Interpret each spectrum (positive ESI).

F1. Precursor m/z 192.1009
77.0376 (100.0) [C6H5+];
51.0219 (87.5) [C4H3+];
54.0346 (59.6) [C3H4N+];
80.0472 (57.2);
52.0328 (47.7);
78.0319 (43.7);
91.0516 (43.0);
65.0397 (42.5) [C5H5+];
56.0482 (38.1) [C3H6N+];
106.0656 (35.8) [C7H8N+ (loss of C4H6O2)]
Which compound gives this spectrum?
Composition C11H14NO2+; not identified further. (p = 0.92). Eluted at 44 s.

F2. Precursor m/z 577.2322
139.0684 (100.0);
96.0429 (50.0) [C5H6NO+];
68.0400 (17.5);
196.0713 (10.9);
122.0426 (8.8) [C4H9FNS+];
140.0686 (7.3) [C7H10NO2+];
96.0632 (7.3) [C3H8F2N+];
141.0533 (6.9);
137.0511 (6.4);
140.0429 (6.2)
What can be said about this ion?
Formula C33H34F2N2O3S ([M+H]+), rings plus double bonds: 17. No structure assigned. Eluted at 67 s.

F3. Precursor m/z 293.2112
79.0534 (100.0) [C6H7+];
91.0545 (90.5) [C7H7+];
77.0378 (65.8) [C6H5+];
122.0718 (47.5);
65.0369 (46.9) [C5H5+];
135.0774 (44.8);
107.0487 (41.6) [C7H7O+];
55.0544 (39.5) [C4H7+];
67.0532 (34.5) [C5H7+];
53.0388 (22.8) [C4H5+]
Annotation?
Level 3: related to the [M+H]+ ion of Dihydrotestosterone, CC12CCC3C(CCC4CC(=O)CCC43C)C1CCC2O, with +O -CH2 (+1.9793 Da). (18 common, 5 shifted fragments) Formula C18H28O3, [M+H]+. The formula is firmer than the structure. Eluted at 138 s.

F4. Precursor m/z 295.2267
55.0540 (100.0) [C4H7+];
77.0380 (41.8) [C6H5+];
67.0532 (34.6) [C5H7+];
65.0375 (33.9) [C5H5+];
93.0684 (32.7) [C7H9+];
81.0684 (28.0) [C6H9+];
79.0542 (26.0) [C6H7+];
91.0544 (19.3) [C7H7+];
53.0413 (16.8);
55.0169 (15.2) [C3H3O+]
Identity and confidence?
Likely formula C18H30O3 ([M+H]+, ion C18H31O3+). (p = 0.85). Eluted at 160 s.

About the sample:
Organism: Antarctic bacteria
MS platform: Agilent QTOF
Sample: treatment: lipopolysaccharide (LPS); medium: IMA
Title: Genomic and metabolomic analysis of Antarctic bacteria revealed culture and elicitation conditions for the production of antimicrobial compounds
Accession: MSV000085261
